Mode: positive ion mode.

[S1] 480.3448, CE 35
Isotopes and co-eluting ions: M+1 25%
- VS [over 50%]: 86.0963 [C5H12N+]; 104.1068 [C5H14NO+]
- S [20 to 50%]: 124.9996 [C2H6O4P+]; 184.0732 [C5H15NO4P+]; 480.3436 [C24H51NO6P+ (precursor)]
- M [5 to 20%]: 60.0807 [C3H10N+]; 181.0258 [C5H10O5P+]; 240.0993 [C8H19NO5P+]
- W [up to 5%]: 71.0728
Assignment: Ion formula C24H51NO6P+; adduct and structure open. Confidence 1.00. Observed at 9.1 min.

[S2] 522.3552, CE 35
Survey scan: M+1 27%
- VS [over 50%]: 104.1068 [C5H14NO+]; 184.0732 [C5H15NO4P+]
- M [5 to 20%]: 86.0963 [C5H12N+]; 124.9996 [C2H6O4P+]; 522.3541 [C26H53NO7P+ (precursor)]
- W [up to 5%]: 60.0807 [C3H10N+]
Assignment: LPC 18:1, C26H52NO7P, [M+H]+; lysophosphatidylcholine by its class-specific fragments. Double-bond position and branching are not determined. Observed at 9.1 min.

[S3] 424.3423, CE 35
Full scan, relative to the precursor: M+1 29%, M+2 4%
- VS [over 50%]: 85.0280 [C4H5O2+]
- S [20 to 50%]: 86.0314
- M [5 to 20%]: 60.0805 [C3H10N+]; 69.0695 [C5H9+]
- W [up to 5%]: 55.0540 [C4H7+]; 81.0695; 83.0852; 144.1015
Assignment: Ion formula C25H46NO4+; adduct and structure open. Confidence 1.00. Observed at 9.2 min.

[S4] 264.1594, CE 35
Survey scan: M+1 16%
- VS [over 50%]: 88.0754 [C4H10NO+]; 149.0957 [C10H13O+]
- S [20 to 50%]: 121.0644 [C8H9O+]; 128.1066 [C7H14NO+]
- M [5 to 20%]: 70.0648 [C4H8N+]; 109.0644 [C7H9O+]; 264.1591 [C15H22NO3+ (precursor)]
- W [up to 5%]: 177.0907
Assignment: Ion formula C15H22NO3+; adduct and structure open. Confidence 1.00. Observed at 9.2 min.

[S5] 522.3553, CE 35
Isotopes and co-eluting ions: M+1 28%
- VS [over 50%]: 104.1067 [C5H14NO+]; 184.0732 [C5H15NO4P+]
- S [20 to 50%]: 185.0766
- M [5 to 20%]: 86.0961 [C5H12N+]; 105.1101; 124.9995 [C2H6O4P+]
- W [up to 5%]: 60.0805 [C3H10N+]; 87.0995
Assignment: Fragments are those of a lysophosphatidylcholine. Mass fits LPC 18:1, C26H52NO7P, as [M+H]+. The chain is known only by its carbons and double bonds. Observed at 9.2 min.

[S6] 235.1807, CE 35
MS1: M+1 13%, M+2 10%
- VS [over 50%]: 86.0961 [C5H12N+]
- W [up to 5%]: 58.0649 [C3H8N+]
Assignment: C14H23N2O+; most likely C14H22N2O as [M+H]+. No structure assigned. Confidence 0.99. Observed at 9.2 min.

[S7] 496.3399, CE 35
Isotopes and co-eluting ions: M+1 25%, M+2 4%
- VS [over 50%]: 104.1069 [C5H14NO+]; 184.0732 [C5H15NO4P+]
- M [5 to 20%]: 86.0963 [C5H12N+]; 124.9997 [C2H6O4P+]; 496.3389 [C24H51NO7P+ (precursor)]
- W [up to 5%]: 60.0807 [C3H10N+]
Assignment: LPC 16:0, C24H50NO7P, [M+H]+; lysophosphatidylcholine by its class-specific fragments. Branching and the place of the chain on the backbone are not determined. Observed at 9.2 min.

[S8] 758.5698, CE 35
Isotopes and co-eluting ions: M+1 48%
- VS [over 50%]: 184.0731 [C5H15NO4P+]
- M [5 to 20%]: 86.0962 [C5H12N+]; 124.9996 [C2H6O4P+]; 758.5672 [C42H81NO8P+ (precursor)]
Assignment: Lipid PC 34:2 (C42H80NO8P, [M+H]+); chains and positions are not fixed. Confidence 0.98. Observed at 9.2 min.

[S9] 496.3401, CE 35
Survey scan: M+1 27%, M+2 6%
- VS [over 50%]: 104.1067 [C5H14NO+]; 184.0732 [C5H15NO4P+]
- S [20 to 50%]: 86.0961 [C5H12N+]; 185.0766
- M [5 to 20%]: 60.0805 [C3H10N+]; 105.1100; 124.9995 [C2H6O4P+]
- W [up to 5%]: 87.0995
Assignment: Lipid: LPC 16:0 (C24H50NO7P, [M+H]+). Observed at 9.2 min.

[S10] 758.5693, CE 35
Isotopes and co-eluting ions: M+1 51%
- VS [over 50%]: 184.0732 [C5H15NO4P+]
- S [20 to 50%]: 185.0767
- M [5 to 20%]: 86.0961 [C5H12N+]; 124.9995 [C2H6O4P+]; 186.0776
Assignment: Lipid: PC 34:2 (C42H80NO8P, [M+H]+). Observed at 9.2 min.

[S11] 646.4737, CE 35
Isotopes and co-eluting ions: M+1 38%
- VS [over 50%]: 89.0594 [C4H9O2+]
- S [20 to 50%]: 103.0749 [C5H11O2+]; 133.0855 [C6H13O3+]; 159.1375 [C9H19O2+]; 184.0730 [C9H12O4+•]
- M [5 to 20%]: 73.0646 [C4H9O+]; 87.0437 [C4H7O2+]; 87.0800 [C5H11O+]; 90.0628; 101.0592 [C5H9O2+]; 101.0959 [C6H13O+]; 103.0386 [C4H7O3+]; 145.1219 [C8H17O2+]; 147.1011 [C7H15O3+]; 160.1411; 177.1118 [C8H17O4+]; 191.1277 [C9H19O4+]; 629.0143
Assignment: C31H68NO12+; most likely C31H64O12 as [M+NH4]+. No structure assigned. Confidence 0.94. Observed at 9.2 min.
Ranked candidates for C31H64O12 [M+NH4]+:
- CCCCCOCCOCCOCCOCCOCCOCCOCCOCCOCCOCCOCCOCCCC 0.21
- CCCCOCCOCCOCCOCCOCCOCCOCCOCCOCCOCCOCCOCC(C)CC 0.03
- something else 0.76

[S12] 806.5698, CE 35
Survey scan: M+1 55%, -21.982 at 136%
- VS [over 50%]: 184.0732 [C5H15NO4P+]
- M [5 to 20%]: 86.0962 [C5H12N+]; 124.9996 [C2H6O4P+]
- W [up to 5%]: 806.5714 [C46H81NO8P+ (precursor)]
Assignment: Lipid PC 38:6 (C46H80NO8P, [M+H]+); chains and positions are not fixed. Confidence 0.98. Observed at 9.2 min.

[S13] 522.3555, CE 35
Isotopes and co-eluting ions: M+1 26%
- VS [over 50%]: 104.1068 [C5H14NO+]; 184.0732 [C5H15NO4P+]
- M [5 to 20%]: 86.0963 [C5H12N+]; 124.9996 [C2H6O4P+]; 522.3542 [C26H53NO7P+ (precursor)]
- W [up to 5%]: 60.0807 [C3H10N+]
Assignment: [M+H]+ of LPC 18:1, C26H52NO7P (rule-based lipid annotation). Double-bond position and branching are not determined. Observed at 9.2 min.

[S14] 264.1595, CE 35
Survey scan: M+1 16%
- VS [over 50%]: 149.0957 [C10H13O+]
- S [20 to 50%]: 88.0754 [C4H10NO+]; 121.0644 [C8H9O+]; 128.1066 [C7H14NO+]
- M [5 to 20%]: 70.0648 [C4H8N+]; 109.0644 [C7H9O+]; 264.1591 [C15H22NO3+ (precursor)]
- W [up to 5%]: 177.0906
Assignment: Ion formula C15H22NO3+; adduct and structure open. Class: Organooxygen compounds. Confidence 1.00. Observed at 9.2 min.

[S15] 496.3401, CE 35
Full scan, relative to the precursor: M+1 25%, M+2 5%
- VS [over 50%]: 104.1068 [C5H14NO+]; 184.0731 [C5H15NO4P+]
- S [20 to 50%]: 86.0962 [C5H12N+]
- M [5 to 20%]: 124.9996 [C2H6O4P+]; 496.3386 [C24H51NO7P+ (precursor)]
- W [up to 5%]: 60.0806 [C3H10N+]
Assignment: lysophosphatidylcholine; LPC 16:0; C24H50NO7P; [M+H]+. Observed at 9.2 min.

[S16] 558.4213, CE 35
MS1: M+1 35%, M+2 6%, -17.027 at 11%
- VS [over 50%]: 89.0593 [C4H9O2+]; 159.1374 [C9H19O2+]
- S [20 to 50%]: 103.0749 [C5H11O2+]
- M [5 to 20%]: 69.0695 [C5H9+]; 83.0851 [C6H11+]; 87.0436 [C4H7O2+]; 87.0800 [C5H11O+]; 101.0592 [C5H9O2+]; 101.0956 [C6H13O+]; 115.1112 [C7H15O+]; 131.1062 [C7H15O2+]; 133.0853 [C6H13O3+]; 145.1218 [C8H17O2+]; 147.1010 [C7H15O3+]; 191.1272 [C9H19O4+]; 203.1633 [C11H23O3+]; 205.1427 [C10H21O4+]; 217.1790 [C12H25O3+]
Assignment: C27H60NO10+; most likely C27H56O10 as [M+NH4]+. No structure assigned. Class: Organooxygen compounds. Confidence 0.92. Observed at 9.2 min.
Ranked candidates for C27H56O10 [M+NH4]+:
- CCCCCOCCOCCOCCOCCOCCOCCOCCOCCOCCOCCCC 0.11
- something else 0.89

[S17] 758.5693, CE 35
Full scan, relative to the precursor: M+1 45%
- VS [over 50%]: 184.0731 [C5H15NO4P+]
- M [5 to 20%]: 86.0962 [C5H12N+]; 124.9995 [C2H6O4P+]; 758.5673 [C42H81NO8P+ (precursor)]
Assignment: Level 3: PC 34:2 | C42H80NO8P | [M+H]+. Observed at 9.3 min.

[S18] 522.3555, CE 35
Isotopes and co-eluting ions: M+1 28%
- VS [over 50%]: 104.1067 [C5H14NO+]; 184.0732 [C5H15NO4P+]
- S [20 to 50%]: 185.0766
- M [5 to 20%]: 60.0805 [C3H10N+]; 86.0961 [C5H12N+]; 105.1100; 124.9995 [C2H6O4P+]
- W [up to 5%]: 87.0995; 89.0594
Assignment: lysophosphatidylcholine; LPC 18:1; C26H52NO7P; [M+H]+. The chain is known only by its carbons and double bonds. Observed at 9.3 min.

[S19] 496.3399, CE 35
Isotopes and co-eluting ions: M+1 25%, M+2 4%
- VS [over 50%]: 104.1067 [C5H14NO+]; 184.0732 [C5H15NO4P+]
- S [20 to 50%]: 86.0961 [C5H12N+]; 185.0766
- M [5 to 20%]: 59.0489 [C3H7O+]; 87.0995; 105.1100; 124.9995 [C2H6O4P+]
- W [up to 5%]: 60.0805 [C3H10N+]; 89.0594; 159.1376 [C9H19O2+]
Assignment: [M+H]+ of LPC 16:0, C24H50NO7P (rule-based lipid annotation). Branching and the place of the chain on the backbone are not determined. Observed at 9.3 min.

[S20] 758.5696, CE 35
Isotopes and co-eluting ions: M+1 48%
- VS [over 50%]: 184.0732 [C5H15NO4P+]
- M [5 to 20%]: 86.0961 [C5H12N+]; 124.9995 [C2H6O4P+]; 185.0766; 186.0775
Assignment: [M+H]+ of PC 34:2, C42H80NO8P (rule-based lipid annotation). Observed at 9.3 min.

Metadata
Source: Homo sapiens
Instrument: Thermo Orbitrap Fusion Lumos Tribrid
Method: reversed-phase positive
Time: day 28 after CAR T infusion
Treatment: CD19 CAR T cell therapy
Clinical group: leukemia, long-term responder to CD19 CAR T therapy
Material: bone marrow serum
Run details: outcome: Long-term responders
Data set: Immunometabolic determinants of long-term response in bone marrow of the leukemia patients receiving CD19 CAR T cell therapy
